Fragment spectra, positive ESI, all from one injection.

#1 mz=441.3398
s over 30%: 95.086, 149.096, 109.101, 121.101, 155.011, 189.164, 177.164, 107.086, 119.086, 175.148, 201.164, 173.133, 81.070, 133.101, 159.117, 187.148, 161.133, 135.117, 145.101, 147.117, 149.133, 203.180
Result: Ion formula C29H45O3+; adduct and structure open. Elutes at 304 s.
Assigned peaks: 81.070 C6H9+; 95.086 C7H11+; 107.086 C8H11+; 109.101 C8H13+; 119.086 C9H11+; 121.101 C9H13+; 133.101 C10H13+; 135.117 C10H15+; 145.101 C11H13+; 147.117 C11H15+; 149.096 C10H13O+; 149.133 C11H17+; 159.117 C12H15+; 161.133 C12H17+; 173.133 C13H17+; 175.148 C13H19+; 177.164 C13H21+; 187.148 C14H19+; 189.164 C14H21+; 201.164 C15H21+; 203.180 C15H23+

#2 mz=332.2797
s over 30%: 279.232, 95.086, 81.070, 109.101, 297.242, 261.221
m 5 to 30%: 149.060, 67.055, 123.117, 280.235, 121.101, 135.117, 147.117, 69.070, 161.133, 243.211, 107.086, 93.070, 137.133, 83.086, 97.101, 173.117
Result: Ion C18H38NO4+, likely [M+NH4]+ of C18H34O4; structure open. Elutes at 280 s.
Assigned peaks: 67.055 C5H7+; 69.070 C5H9+; 81.070 C6H9+; 83.086 C6H11+; 93.070 C7H9+; 95.086 C7H11+; 97.101 C7H13+; 107.086 C8H11+; 109.101 C8H13+; 121.101 C9H13+; 123.117 C9H15+; 135.117 C10H15+; 137.133 C10H17+; 147.117 C11H15+; 161.133 C12H17+; 173.117 C9H17O3+; 243.211 C18H27+ (H11NO4 lost); 261.221 C18H29O+ (H9NO3 lost); 279.232 C18H31O2+ (2 H2O + NH3 lost); 297.242 C18H33O3+ (H2O + NH3 lost)

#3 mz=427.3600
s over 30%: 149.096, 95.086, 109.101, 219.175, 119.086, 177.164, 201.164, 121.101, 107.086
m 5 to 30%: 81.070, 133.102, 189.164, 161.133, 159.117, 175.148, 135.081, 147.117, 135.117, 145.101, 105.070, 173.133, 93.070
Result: Ion formula C29H47O2+; adduct and structure open. Class: Prenol lipids. Elutes at 302 s.
Assigned peaks: 81.070 C6H9+; 93.070 C7H9+; 95.086 C7H11+; 105.070 C8H9+; 107.086 C8H11+; 109.101 C8H13+; 119.086 C9H11+; 121.101 C9H13+; 133.102 C10H13+; 135.081 C9H11O+; 135.117 C10H15+; 145.101 C11H13+; 147.117 C11H15+; 149.096 C10H13O+; 159.117 C12H15+; 161.133 C12H17+; 173.133 C13H17+; 175.148 C13H19+; 177.164 C13H21+; 189.164 C14H21+; 201.164 C15H21+; 219.175 C15H23O+

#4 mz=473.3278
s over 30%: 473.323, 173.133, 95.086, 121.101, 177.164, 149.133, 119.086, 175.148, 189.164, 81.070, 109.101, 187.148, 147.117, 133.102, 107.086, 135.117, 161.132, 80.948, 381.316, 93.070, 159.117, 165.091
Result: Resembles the [M+H]+ spectrum of Platanic acid (CC(=O)C1CCC2(C(=O)O)CCC3(C)C(CCC4C5(C)CCC(O)C(C)(C)C5CCC43C)C12, m/z 459.3469); the precursor differs by +O -H2. That gives C29H44O5 ([M+H]+). Suggests CH2 oxidized to a carbonyl. The link is tentative. Elutes at 300 s.
Assigned peaks: 81.070 C6H9+; 93.070 C7H9+; 95.086 C7H11+; 107.086 C8H11+; 109.101 C8H13+; 119.086 C9H11+; 121.101 C9H13+; 133.102 C10H13+; 135.117 C10H15+; 147.117 C11H15+; 149.133 C11H17+; 159.117 C12H15+; 161.132 C12H17+; 173.133 C13H17+; 175.148 C13H19+; 177.164 C13H21+; 187.148 C14H19+; 189.164 C14H21+; 473.323 C29H45O5+ (precursor)

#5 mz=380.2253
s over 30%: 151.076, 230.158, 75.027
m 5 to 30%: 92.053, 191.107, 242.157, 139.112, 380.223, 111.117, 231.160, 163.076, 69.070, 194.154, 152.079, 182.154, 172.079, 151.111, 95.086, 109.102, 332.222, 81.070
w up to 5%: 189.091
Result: Ion C21H34NO3S+, likely [M+H]+ of C21H33NO3S; structure open. Class: Benzopyrans. Elutes at 282 s.
Ranked candidates for C21H33NO3S [M+H]+: CSCCNC(=O)C(C)CCCC1(C)CCc2cc(O)c(C)c(C)c2O1 (in silico), p=0.21; something else, p=0.79
Assigned peaks: 69.070 C5H9+; 75.027 C3H7S+; 81.070 C6H9+; 92.053 C3H10NS+; 95.086 C7H11+; 109.102 C8H13+; 111.117 C8H15+; 139.112 C9H15O+; 151.076 C9H11O2+; 151.111 C10H15O+; 163.076 C10H11O2+; 172.079 C8H14NOS+; 182.154 C11H20NO+; 189.091 C12H13O2+; 191.107 C12H15O2+; 194.154 C12H20NO+; 230.158 C12H24NOS+; 242.157 C13H24NOS+; 332.222 C20H30NO3+ (CH4S lost); 380.223 C21H34NO3S+ (precursor)

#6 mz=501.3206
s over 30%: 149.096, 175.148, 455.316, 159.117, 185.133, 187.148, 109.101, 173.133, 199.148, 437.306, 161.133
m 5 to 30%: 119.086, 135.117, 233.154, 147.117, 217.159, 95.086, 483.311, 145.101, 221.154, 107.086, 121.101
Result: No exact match. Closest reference: ilexgeninA, CC1CCC2(C(=O)O)CCC3(C)C(=CCC4C5(C)CCC(O)C(C)(C(=O)O)C5CCC43C)C2C1(C)O ([M+H]+ 503.3367), shifted by -2.0157 (-H2). Formula C30H44O6, [M+H]+. The scaffold is a hypothesis. Elutes at 281 s.
Assigned peaks: 95.086 C7H11+; 107.086 C8H11+; 109.101 C8H13+; 119.086 C9H11+; 121.101 C9H13+; 135.117 C10H15+; 145.101 C11H13+; 147.117 C11H15+; 159.117 C12H15+; 161.133 C12H17+; 173.133 C13H17+; 175.148 C13H19+; 185.133 C14H17+; 187.148 C14H19+; 199.148 C15H19+; 217.159 C15H21O+; 221.154 C14H21O2+; 437.306 C29H41O3+ (CH2O2 + H2O lost); 483.311 C30H43O5+ (H2O lost)

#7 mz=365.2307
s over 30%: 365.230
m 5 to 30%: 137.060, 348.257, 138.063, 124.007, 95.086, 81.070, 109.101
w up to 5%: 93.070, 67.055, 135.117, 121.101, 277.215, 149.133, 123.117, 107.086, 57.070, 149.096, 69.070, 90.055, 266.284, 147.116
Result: Ion C19H34NaO5+, likely [M+Na]+ of C19H34O5; structure open. This ion alone may not settle the call. Elutes at 305 s.
Assigned peaks: 57.070 C4H9+; 67.055 C5H7+; 69.070 C5H9+; 81.070 C6H9+; 93.070 C7H9+; 95.086 C7H11+; 107.086 C8H11+; 109.101 C8H13+; 121.101 C9H13+; 123.117 C9H15+; 135.117 C10H15+; 137.060 C8H9O2+; 147.116 C11H15+; 149.096 C10H13O+; 149.133 C11H17+; 365.230 C19H34NaO5+ (precursor)

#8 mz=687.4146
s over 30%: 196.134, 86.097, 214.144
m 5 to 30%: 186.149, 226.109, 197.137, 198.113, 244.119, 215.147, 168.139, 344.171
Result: Ion C33H59N4O11+, likely [M+NH4]+ of C33H55N3O11; structure open. Class: Peptidomimetics. Elutes at 308 s.
Ranked candidates for C33H55N3O11 [M+NH4]+: CC(C)C1OC(=O)C(C(C)C)N(C)C(=O)C(C(C)C)OC(=O)C(C(C)C(=O)O)N(C)C(=O)C(C(C)C)OC(=O)C(C(C)C)N(C)C1=O (in silico), p=0.20; CC(C)C1OC(=O)C(C(C)C)N(C)C(=O)C(C(C)C)OC(=O)C(C(C)C)N(C)C(=O)C(C(C)C(=O)O)OC(=O)C(C(C)C)N(C)C1=O (in silico), p=0.03; something else, p=0.77
Assigned peaks: 86.097 C5H12N+; 168.139 C10H18NO+; 186.149 C10H20NO2+; 196.134 C11H18NO2+; 198.113 C10H16NO3+; 214.144 C11H20NO3+; 226.109 C11H16NO4+; 244.119 C11H18NO5+; 344.171 C16H26NO7+

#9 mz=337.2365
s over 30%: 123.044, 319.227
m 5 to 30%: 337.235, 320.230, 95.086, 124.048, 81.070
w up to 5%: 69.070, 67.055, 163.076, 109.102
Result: Ion formula C20H33O4+; adduct and structure open. Elutes at 303 s.
Assigned peaks: 67.055 C5H7+; 69.070 C5H9+; 81.070 C6H9+; 95.086 C7H11+; 109.102 C8H13+; 123.044 C7H7O2+; 163.076 C10H11O2+; 319.227 C20H31O3+ (H2O lost); 337.235 C20H33O4+ (precursor)

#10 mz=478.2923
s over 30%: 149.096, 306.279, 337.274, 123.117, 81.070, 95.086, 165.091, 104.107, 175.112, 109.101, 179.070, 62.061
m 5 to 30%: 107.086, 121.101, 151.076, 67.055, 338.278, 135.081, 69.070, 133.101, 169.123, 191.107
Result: Tentative composition C23H45NO7P+. Elutes at 303 s.
Assigned peaks: 62.061 C2H8NO+; 67.055 C5H7+; 69.070 C5H9+; 81.070 C6H9+; 95.086 C7H11+; 104.107 C5H14NO+; 107.086 C8H11+; 109.101 C8H13+; 121.101 C9H13+; 123.117 C9H15+; 133.101 C10H13+; 135.081 C9H11O+; 149.096 C10H13O+; 151.076 C9H11O2+; 165.091 C10H13O2+; 169.123 C10H17O2+; 175.112 C12H15O+; 179.070 C10H11O3+; 191.107 C12H15O2+; 306.279 C20H36NO+; 337.274 C21H37O3+

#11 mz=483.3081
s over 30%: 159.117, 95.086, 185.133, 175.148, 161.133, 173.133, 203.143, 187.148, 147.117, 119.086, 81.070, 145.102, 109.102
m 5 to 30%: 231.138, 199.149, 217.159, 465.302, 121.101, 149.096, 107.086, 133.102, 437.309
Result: Ion formula C30H43O5+; adduct and structure open. Elutes at 281 s.
Assigned peaks: 81.070 C6H9+; 95.086 C7H11+; 107.086 C8H11+; 109.102 C8H13+; 119.086 C9H11+; 121.101 C9H13+; 133.102 C10H13+; 145.102 C11H13+; 147.117 C11H15+; 149.096 C10H13O+; 159.117 C12H15+; 161.133 C12H17+; 173.133 C13H17+; 175.148 C13H19+; 185.133 C14H17+; 187.148 C14H19+; 199.149 C15H19+; 203.143 C14H19O+; 217.159 C15H21O+; 231.138 C15H19O2+; 465.302 C30H41O4+ (H2O lost)

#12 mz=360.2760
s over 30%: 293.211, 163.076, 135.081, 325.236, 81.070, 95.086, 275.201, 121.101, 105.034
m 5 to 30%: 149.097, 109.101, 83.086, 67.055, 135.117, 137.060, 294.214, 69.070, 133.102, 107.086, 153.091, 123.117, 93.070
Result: Ion C19H38NO5+, likely [M+NH4]+ of C19H34O5; structure open. Elutes at 306 s.
Assigned peaks: 67.055 C5H7+; 69.070 C5H9+; 81.070 C6H9+; 83.086 C6H11+; 93.070 C7H9+; 95.086 C7H11+; 105.034 C7H5O+; 107.086 C8H11+; 109.101 C8H13+; 121.101 C9H13+; 123.117 C9H15+; 133.102 C10H13+; 135.081 C9H11O+; 135.117 C10H15+; 137.060 C8H9O2+; 149.097 C10H13O+; 153.091 C9H13O2+; 163.076 C10H11O2+; 275.201 C18H27O2+ (CH11NO3 lost); 293.211 C18H29O3+ (CH9NO2 lost); 325.236 C19H33O4+ (H2O + NH3 lost)

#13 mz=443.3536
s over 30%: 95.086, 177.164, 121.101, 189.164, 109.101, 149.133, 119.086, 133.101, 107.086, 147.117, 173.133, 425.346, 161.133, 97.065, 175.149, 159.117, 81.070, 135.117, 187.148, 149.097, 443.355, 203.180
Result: Level 3: related to the [M+H]+ ion of 22-Hydoxy-2-hopen-1-one, CC(C)(O)C1CCC2(C)C1CCC1(C)C2CCC2C3(C)C(=O)C=CC(C)(C)C3CCC21C, with +O -CH2 (+1.9793 Da). Likely C29H46O3, observed as [M+H]+. Treat the relationship as a lead only. Elutes at 297 s.
Assigned peaks: 81.070 C6H9+; 95.086 C7H11+; 97.065 C6H9O+; 107.086 C8H11+; 109.101 C8H13+; 119.086 C9H11+; 121.101 C9H13+; 133.101 C10H13+; 135.117 C10H15+; 147.117 C11H15+; 149.097 C10H13O+; 149.133 C11H17+; 159.117 C12H15+; 161.133 C12H17+; 173.133 C13H17+; 175.149 C13H19+; 177.164 C13H21+; 187.148 C14H19+; 189.164 C14H21+; 203.180 C15H23+; 443.355 C29H47O3+ (precursor)

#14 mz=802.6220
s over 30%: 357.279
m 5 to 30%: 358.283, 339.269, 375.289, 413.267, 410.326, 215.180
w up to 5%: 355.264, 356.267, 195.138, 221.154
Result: Ion formula C48H84NO8+; adduct and structure open. This ion alone may not settle the call. Elutes at 298 s.
Assigned peaks: 195.138 C12H19O2+; 215.180 C16H23+; 221.154 C14H21O2+; 339.269 C24H35O+; 355.264 C24H35O2+; 357.279 C24H37O2+; 375.289 C24H39O3+; 410.326 C24H44NO4+; 413.267 C26H37O4+

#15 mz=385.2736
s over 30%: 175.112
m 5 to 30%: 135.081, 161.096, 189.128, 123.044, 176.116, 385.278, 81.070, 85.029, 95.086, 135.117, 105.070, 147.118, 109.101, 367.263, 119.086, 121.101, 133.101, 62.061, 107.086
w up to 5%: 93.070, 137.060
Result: Ion formula C25H37O3+; adduct and structure open. Elutes at 303 s.
Assigned peaks: 81.070 C6H9+; 85.029 C4H5O2+; 93.070 C7H9+; 95.086 C7H11+; 105.070 C8H9+; 107.086 C8H11+; 109.101 C8H13+; 119.086 C9H11+; 121.101 C9H13+; 123.044 C7H7O2+; 133.101 C10H13+; 135.081 C9H11O+; 135.117 C10H15+; 137.060 C8H9O2+; 147.118 C11H15+; 161.096 C11H13O+; 175.112 C12H15O+; 189.128 C13H17O+; 367.263 C25H35O2+ (H2O lost); 385.278 C25H37O3+ (precursor)

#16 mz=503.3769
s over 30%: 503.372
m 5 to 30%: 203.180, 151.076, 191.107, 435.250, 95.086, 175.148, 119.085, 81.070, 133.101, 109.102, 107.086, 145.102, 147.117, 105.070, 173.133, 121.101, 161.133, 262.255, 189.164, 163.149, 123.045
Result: Ion formula C31H51O5+; adduct and structure open. Elutes at 290 s.
Assigned peaks: 81.070 C6H9+; 95.086 C7H11+; 105.070 C8H9+; 107.086 C8H11+; 109.102 C8H13+; 119.085 C9H11+; 121.101 C9H13+; 123.045 C7H7O2+; 133.101 C10H13+; 145.102 C11H13+; 147.117 C11H15+; 151.076 C9H11O2+; 161.133 C12H17+; 163.149 C12H19+; 173.133 C13H17+; 175.148 C13H19+; 189.164 C14H21+; 191.107 C12H15O2+; 203.180 C15H23+; 503.372 C31H51O5+ (precursor)

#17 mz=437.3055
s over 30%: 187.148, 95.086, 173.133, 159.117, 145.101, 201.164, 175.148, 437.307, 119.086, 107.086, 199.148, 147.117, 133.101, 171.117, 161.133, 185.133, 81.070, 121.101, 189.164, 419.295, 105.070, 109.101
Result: Ion formula C29H41O3+; adduct and structure open. Elutes at 281 s.
Assigned peaks: 81.070 C6H9+; 95.086 C7H11+; 105.070 C8H9+; 107.086 C8H11+; 109.101 C8H13+; 119.086 C9H11+; 121.101 C9H13+; 133.101 C10H13+; 145.101 C11H13+; 147.117 C11H15+; 159.117 C12H15+; 161.133 C12H17+; 171.117 C13H15+; 173.133 C13H17+; 175.148 C13H19+; 185.133 C14H17+; 187.148 C14H19+; 189.164 C14H21+; 199.148 C15H19+; 201.164 C15H21+; 419.295 C29H39O2+ (H2O lost); 437.307 C29H41O3+ (precursor)

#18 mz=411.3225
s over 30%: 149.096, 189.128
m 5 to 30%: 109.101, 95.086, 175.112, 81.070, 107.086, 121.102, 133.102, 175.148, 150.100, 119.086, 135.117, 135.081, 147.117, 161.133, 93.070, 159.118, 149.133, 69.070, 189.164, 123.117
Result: Ion formula C28H43O2+; adduct and structure open. Elutes at 306 s.
Assigned peaks: 69.070 C5H9+; 81.070 C6H9+; 93.070 C7H9+; 95.086 C7H11+; 107.086 C8H11+; 109.101 C8H13+; 119.086 C9H11+; 121.102 C9H13+; 123.117 C9H15+; 133.102 C10H13+; 135.081 C9H11O+; 135.117 C10H15+; 147.117 C11H15+; 149.096 C10H13O+; 149.133 C11H17+; 159.118 C12H15+; 161.133 C12H17+; 175.112 C12H15O+; 175.148 C13H19+; 189.128 C13H17O+; 189.164 C14H21+

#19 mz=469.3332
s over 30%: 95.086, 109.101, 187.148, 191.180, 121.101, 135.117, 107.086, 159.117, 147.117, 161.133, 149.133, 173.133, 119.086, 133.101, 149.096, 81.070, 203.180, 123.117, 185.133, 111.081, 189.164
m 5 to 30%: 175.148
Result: Ion formula C30H45O4+; adduct and structure open. Class: Prenol lipids. Elutes at 282 s.
Assigned peaks: 81.070 C6H9+; 95.086 C7H11+; 107.086 C8H11+; 109.101 C8H13+; 111.081 C7H11O+; 119.086 C9H11+; 121.101 C9H13+; 123.117 C9H15+; 133.101 C10H13+; 135.117 C10H15+; 147.117 C11H15+; 149.096 C10H13O+; 149.133 C11H17+; 159.117 C12H15+; 161.133 C12H17+; 173.133 C13H17+; 175.148 C13H19+; 185.133 C14H17+; 187.148 C14H19+; 189.164 C14H21+; 191.180 C14H23+; 203.180 C15H23+

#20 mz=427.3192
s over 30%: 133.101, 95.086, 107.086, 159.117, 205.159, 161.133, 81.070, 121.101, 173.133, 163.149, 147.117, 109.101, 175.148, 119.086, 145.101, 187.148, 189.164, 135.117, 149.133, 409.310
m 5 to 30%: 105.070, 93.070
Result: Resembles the [M+H-H2O]+ spectrum of Asiatic Acid (CC1CCC2(C(=O)O)CCC3(C)C(=CCC4C5(C)CC(O)C(O)C(C)(CO)C5CCC43C)C2C1C, m/z 471.3469); the precursor differs by -C2H4O. That gives C28H43O3+. The scaffold is a hypothesis. Elutes at 296 s.
Assigned peaks: 81.070 C6H9+; 93.070 C7H9+; 95.086 C7H11+; 105.070 C8H9+; 107.086 C8H11+; 109.101 C8H13+; 119.086 C9H11+; 121.101 C9H13+; 133.101 C10H13+; 135.117 C10H15+; 145.101 C11H13+; 147.117 C11H15+; 149.133 C11H17+; 159.117 C12H15+; 161.133 C12H17+; 163.149 C12H19+; 173.133 C13H17+; 175.148 C13H19+; 187.148 C14H19+; 189.164 C14H21+; 205.159 C14H21O+; 409.310 C28H41O2+ (H2O lost)

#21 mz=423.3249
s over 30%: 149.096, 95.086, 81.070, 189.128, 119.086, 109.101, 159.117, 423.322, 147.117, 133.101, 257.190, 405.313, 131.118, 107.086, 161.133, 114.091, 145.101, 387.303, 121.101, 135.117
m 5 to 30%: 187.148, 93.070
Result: Ion formula C29H43O2+; adduct and structure open. Elutes at 287 s.
Assigned peaks: 81.070 C6H9+; 93.070 C7H9+; 95.086 C7H11+; 107.086 C8H11+; 109.101 C8H13+; 119.086 C9H11+; 121.101 C9H13+; 133.101 C10H13+; 135.117 C10H15+; 145.101 C11H13+; 147.117 C11H15+; 149.096 C10H13O+; 159.117 C12H15+; 161.133 C12H17+; 187.148 C14H19+; 189.128 C13H17O+; 257.190 C18H25O+; 387.303 C29H39+ (2 H2O lost); 423.322 C29H43O2+ (precursor)

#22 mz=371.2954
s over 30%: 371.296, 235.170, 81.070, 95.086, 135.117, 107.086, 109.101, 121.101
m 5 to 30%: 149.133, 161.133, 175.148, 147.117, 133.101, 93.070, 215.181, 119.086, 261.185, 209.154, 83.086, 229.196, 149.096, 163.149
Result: Ion formula C25H39O2+; adduct and structure open. Class: Steroids and steroid derivatives. Elutes at 308 s.
Assigned peaks: 81.070 C6H9+; 83.086 C6H11+; 93.070 C7H9+; 95.086 C7H11+; 107.086 C8H11+; 109.101 C8H13+; 119.086 C9H11+; 121.101 C9H13+; 133.101 C10H13+; 135.117 C10H15+; 147.117 C11H15+; 149.096 C10H13O+; 149.133 C11H17+; 161.133 C12H17+; 163.149 C12H19+; 175.148 C13H19+; 209.154 C13H21O2+; 215.181 C16H23+; 229.196 C17H25+; 235.170 C15H23O2+; 261.185 C17H25O2+; 371.296 C25H39O2+ (precursor)

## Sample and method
Species: Mus musculus
Instrument: QExactive
Preparation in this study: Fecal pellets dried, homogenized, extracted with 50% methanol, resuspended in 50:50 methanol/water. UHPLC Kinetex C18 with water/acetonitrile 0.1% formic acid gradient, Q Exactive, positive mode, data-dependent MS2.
Strain: DBA/2J
Time: 2 weeks
Material: feces
Project: Mouse Paroxetine administration
